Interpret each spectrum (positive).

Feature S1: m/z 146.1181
s (>25%) | 72.081 [C4H10N+], 86.096 [C5H12N+], 87.044 [C4H7O2+]
m (5-25%) | 58.065 [C3H8N+], 69.070 [C5H9+], 84.045 [C4H6NO+], 84.080 [C5H10N+]
w (<5%) | 60.081 [C3H10N+], 87.099, 146.117 [precursor]
Result: Ion formula C7H16NO2+; adduct and structure open. Eluted at 0.2 min.

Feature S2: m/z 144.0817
s (>25%) | 89.038 [C7H5+], 90.046 [C7H6+•], 91.054 [C7H7+], 115.054 [C9H7+], 117.057 [C8H7N+•], 142.065
m (5-25%) | 92.057, 102.047, 103.051, 116.060, 118.062, 127.054 [C10H7+], 128.050, 144.078
Result: Ion formula C10H10N+; adduct and structure open. Likely class: Indoles and derivatives. Eluted at 1.3 min.

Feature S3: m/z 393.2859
s (>25%) | 84.081 [C5H10N+], 86.096 [C5H12N+], 393.284 [precursor]
m (5-25%) | 70.066 [C4H8N+], 72.080 [C4H10N+], 84.043, 110.069 [C3H9N3Na+], 120.079 [C6H11NNa+], 129.102 [C6H13N2O+], 141.101 [C7H13N2O+], 185.092 [C8H13N2O3+], 195.075, 244.131, 269.128
Result: C19H38N4NaO3+; most likely C19H38N4O3 as [M+Na]+. No structure assigned. Likely class: Carboxylic acids and derivatives. Another ion of the same compound would help confirm this. Eluted at 2.4 min.

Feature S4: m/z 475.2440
s (>25%) | 86.096 [C5H12N+], 132.101 [C6H14NO2+], 158.044 [C6H8NO4+], 185.054 [C7H9N2O4+], 201.123 [C9H17N2O3+], 203.065 [C7H11N2O5+], 229.118 [C10H17N2O4+], 231.061 [C8H11N2O6+], 247.129 [C10H19N2O5+], 362.155 [C14H24N3O8+]
m (5-25%) | 183.114, 187.143 [C9H19N2O2+], 298.140, 344.149 [C19H22NO5+]
Result: C20H35N4O9+; most likely C20H34N4O9 as [M+H]+. No structure assigned. Likely class: Polypeptides. Eluted at 2.7 min.

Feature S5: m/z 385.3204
s (>25%) | 86.096 [C5H12N+], 114.092 [C6H12NO+], 142.123 [C8H16NO+], 159.149 [C8H19N2O+], 199.181, 227.175 [C12H23N2O2+], 255.206 [C14H27N2O2+], 272.233 [C14H30N3O2+], 385.318 [precursor]
m (5-25%) | 96.081 [C6H10N+], 182.155 [C11H20NO+], 254.225, 367.308, 368.291 [C20H38N3O3+]
Result: Ion formula probably C20H41N4O3+. Eluted at 2.7 min.

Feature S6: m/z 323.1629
s (>25%) | 124.075 [C7H10NO+], 136.076 [C8H10NO+]
m (5-25%) | 81.057, 84.082, 96.081 [C6H10N+], 106.063, 120.081 [C8H10N+], 125.081, 137.062, 138.092, 164.072, 246.111 [C14H16NO3+]
w (<5%) | 70.064 [C4H8N+], 218.074
Result: Ion formula C16H23N2O5+; adduct and structure open. Eluted at 2.9 min.

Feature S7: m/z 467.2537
s (>25%) | 86.096 [C5H12N+], 120.080 [C8H10N+], 176.108, 187.145 [C9H19N2O2+], 231.112 [C13H15N2O2+]
m (5-25%) | 70.066 [C4H8N+], 84.082 [C5H10N+], 110.071 [C5H8N3+], 121.084, 159.089, 175.118 [C6H15N4O2+], 219.137, 221.125 [C7H17N4O4+], 249.125
Result: C22H35N4O7+; most likely C22H34N4O7 as [M+H]+. No structure assigned. Likely class: Polypeptides. Eluted at 3.0 min.
Possible structures for C22H34N4O7 [M+H]+ (probability): CC(C)CC(NC(=O)C(NC(=O)C(N)Cc1ccccc1)C(C)O)C(=O)NC(CO)C(=O)O (in silico), p=0.16; CCC(C)C(NC(=O)C(NC(=O)C(N)Cc1ccccc1)C(C)O)C(=O)NC(CO)C(=O)O (in silico), p=0.07; something else, p=0.77

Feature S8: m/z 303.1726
s (>25%) | 96.081 [C6H10N+], 120.080 [C8H10N+], 121.089 [C8H11N+•], 124.075 [C7H10NO+], 180.101 [C10H14NO2+]
m (5-25%) | 84.082 [C5H10N+], 86.096 [C5H12N+], 106.064 [C7H8N+], 110.069, 134.097 [C9H12N+], 136.112 [C9H14N+], 138.092, 162.091 [C10H12NO+], 181.104
Result: Ion formula C17H23N2O3+; adduct and structure open. Eluted at 3.1 min.

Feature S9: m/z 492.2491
s (>25%) | 136.076 [C8H10NO+], 159.093, 159.112 [C7H15N2O2+], 187.108 [C8H15N2O3+], 188.070 [C11H10NO2+], 205.098, 306.144 [C15H20N3O4+]
m (5-25%) | 86.096 [C5H12N+], 171.113 [C8H15N2O2+], 185.165 [C10H21N2O+], 188.108, 199.184, 245.095 [C18H13O+], 279.136 [C17H17N3O+•]
Result: C23H34N5O7+; most likely C23H33N5O7 as [M+H]+. No structure assigned. Eluted at 3.1 min.
Possible structures for C23H33N5O7 [M+H]+ (probability): CC(C)C(NC(=O)C(N)CO)C(=O)NC(C(=O)NC(Cc1c[nH]c2ccccc12)C(=O)O)C(C)O (in silico), p=0.21; something else, p=0.79

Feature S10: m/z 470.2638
s (>25%) | 84.044 [C4H6NO+], 86.096 [C5H12N+], 101.071 [C4H9N2O+], 120.081 [C8H10N+], 183.113 [C9H15N2O2+], 184.116, 197.128 [C10H17N2O2+], 242.152, 243.136 [C14H17N3O+•]
m (5-25%) | 70.065 [C4H8N+], 132.105, 207.116 [C16H15+], 211.108 [C10H15N2O3+], 339.168
Result: C21H36N5O7+; most likely C21H35N5O7 as [M+H]+. No structure assigned. Likely class: Polypeptides. Eluted at 3.4 min.

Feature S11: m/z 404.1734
s (>25%) | 149.059 [C9H9O2+], 177.055 [C10H9O3+], 205.049 [C11H9O4+]
m (5-25%) | 86.098, 110.069, 120.081 [C8H10N+], 121.065 [C8H9O+], 150.064, 165.054 [C9H9O3+], 178.058, 193.049 [C10H9O4+], 238.109, 250.107 [C13H16NO4+], 313.106 [C18H17O5+]
Result: Ion formula C21H26NO7+; adduct and structure open. Eluted at 3.4 min.

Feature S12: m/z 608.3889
s (>25%) | 89.059 [C4H9O2+ (*CCOCCO)], 133.086 [C6H13O3+ (*CCOCCOCCO)], 177.113
m (5-25%) | 86.096, 87.044 [C4H7O2+], 90.063, 134.089, 135.099, 136.077, 143.119, 221.141, 249.160, 503.307 [C22H47O12+ (*OCCOCCOCCOCCOCCOCCOCCOCCOCCOCCOCCO)], 591.354
Result: HO-PEG13-OH, OCCOCCOCCOCCOCCOCCOCCOCCOCCOCCOCCOCCOCCO; C26H54O14, [M+NH4]+. No standard was run. Likely class: Organooxygen compounds. Eluted at 3.4 min.
Possible structures for C26H54O14 [M+NH4]+ (probability): HO-PEG13-OH, OCCOCCOCCOCCOCCOCCOCCOCCOCCOCCOCCOCCOCCO, p=0.90; something else, p=0.10

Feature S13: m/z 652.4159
s (>25%) | 89.060 [C4H9O2+], 133.086 [C6H13O3+], 177.111 [C8H17O4+]
m (5-25%) | 87.044 [C4H7O2+], 90.064, 131.069 [C6H11O3+], 178.116, 221.137, 265.165, 635.385 [C28H59O15+], 652.407 [precursor]
w (<5%) | 134.089, 175.095, 636.391
Result: Level 3: C28H58O15 | [M+NH4]+ | HO-PEG14-OH or isomer | OCCOCCOCCOCCOCCOCCOCCOCCOCCOCCOCCOCCOCCOCCO. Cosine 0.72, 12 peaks. Eluted at 3.5 min.

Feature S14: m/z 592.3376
s (>25%) | 120.081 [C8H10N+], 187.108 [C8H15N2O3+], 215.102 [C9H15N2O4+], 219.149 [C13H19N2O+], 247.143 [C14H19N2O2+], 343.165 [C19H23N2O4+], 362.171 [C18H24N3O5+]
m (5-25%) | 121.084, 220.154, 231.170 [C11H23N2O3+], 292.097 [C18H14NO3+], 344.167, 363.174, 433.247 [C27H33N2O3+]
Result: C29H46N5O8+; most likely C29H45N5O8 as [M+H]+. No structure assigned. Eluted at 3.6 min.
Possible structures for C29H45N5O8 [M+H]+ (probability): CCC(C)C(NC(=O)C(NC(=O)C(Cc1ccccc1)NC(=O)C(NC(=O)C(N)CC(=O)O)C(C)C)C(C)C)C(=O)O (in silico), p=0.05; CC(C)CC(NC(=O)C(NC(=O)C(Cc1ccccc1)NC(=O)C(NC(=O)C(N)CC(=O)O)C(C)C)C(C)C)C(=O)O (in silico), p=0.05; something else, p=0.90

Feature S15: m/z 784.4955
s (>25%) | 89.059 [C4H9O2+], 133.086 [C6H13O3+], 177.111, 784.488 [precursor]
m (5-25%) | 87.045 [C4H7O2+], 131.071, 134.087, 175.096 [C8H15O4+], 219.122 [C10H19O5+], 265.165, 441.270, 641.344, 767.458, 768.461
Result: Ion formula C34H74NO18+; adduct and structure open. Another ion of the same compound would help confirm this. Eluted at 3.7 min.

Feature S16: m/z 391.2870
s (>25%) | 105.070 [C8H9+], 119.086 [C9H11+], 133.101 [C10H13+], 145.101 [C11H13+], 147.117 [C11H15+], 159.116 [C12H15+], 173.130, 199.148 [C15H19+], 319.241 [C24H31+], 337.254, 355.263 [C24H35O2+]
m (5-25%) | 93.070 [C7H9+], 131.085 [C10H11+], 213.165
Result: C24H39O4+; most likely C24H38O4 as [M+H]+. No structure assigned. Likely class: Steroids and steroid derivatives. Eluted at 4.0 min.
Possible structures (probability): CC(CCC(=O)O)C1CCC2C3CC(=O)C4CC(O)CCC4(C)C3CCC12C as [M+H]+, p=0.16; 3beta,7beta-Dihydroxychol-5-en-24-oic Acid, CC(CCC(=O)O)C1CCC2C3C(O)C=C4CC(O)CCC4(C)C3CCC12C as [M+H]+, p=0.06; Muricholic acid, CC(CCC(=O)O)C1CCC2C3C(O)C(O)C4CC(O)CCC4(C)C3CCC12C as [M+H-H2O]+, p=0.04; 12alpha-hydroxy-3-oxo-5beta-cholan-24-oate, CC(CCC(=O)O)C1CCC2C3CCC4CC(=O)CCC4(C)C3CC(O)C12C as [M+H]+, p=0.04; something else, p=0.70

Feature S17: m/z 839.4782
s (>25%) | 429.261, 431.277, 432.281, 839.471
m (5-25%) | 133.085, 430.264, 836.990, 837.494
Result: Unknown. Eluted at 4.3 min.

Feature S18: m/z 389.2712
s (>25%) | 107.084, 145.100 [C11H13+], 147.116 [C11H15+], 157.101 [C12H13+], 159.116 [C12H15+], 183.119, 185.131, 197.132 [C15H17+], 199.147 [C15H19+], 211.148 [C16H19+], 243.138 [C16H19O2+], 307.243, 335.239, 353.248 [C24H33O2+]
Result: Ion formula C24H37O4+; adduct and structure open. Likely class: Steroids and steroid derivatives. Eluted at 4.4 min.

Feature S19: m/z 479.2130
s (>25%) | 238.123 [C16H16NO+], 268.133 [C17H18NO2+]
m (5-25%) | 182.098, 210.092, 211.112 [C15H15O+], 224.083 [C12H15ClNO+], 239.126, 269.136, 380.331, 449.200 [C27H30ClN2O2+]
w (<5%) | 479.210 [precursor]
Result: C28H32ClN2O3+; most likely C28H31ClN2O3 as [M+H]+. No structure assigned. Likely class: Benzene and substituted derivatives. Eluted at 4.4 min.

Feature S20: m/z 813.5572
s (>25%) | 353.247 [C24H33O2+], 371.258 [C24H35O3+], 389.269 [C24H37O4+], 390.272, 407.280 [C24H39O5+]
m (5-25%) | 325.252 [C23H33O+], 335.237 [C24H31O+], 354.250, 372.260, 391.276, 408.282
w (<5%) | 307.245, 409.283
Result: Ion formula C48H77O10+; adduct and structure open. Likely class: Steroids and steroid derivatives. Eluted at 4.4 min.

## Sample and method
Species: Homo sapiens
Instrument: maXis
Study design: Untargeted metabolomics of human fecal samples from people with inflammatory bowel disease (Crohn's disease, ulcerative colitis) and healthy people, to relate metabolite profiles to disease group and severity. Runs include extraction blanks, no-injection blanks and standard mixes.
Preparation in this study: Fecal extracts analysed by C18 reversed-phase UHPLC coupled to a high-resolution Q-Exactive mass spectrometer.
Clinical group: Crohn's disease
Material: feces
Data set: IBD Severity Part 2 Human Samples
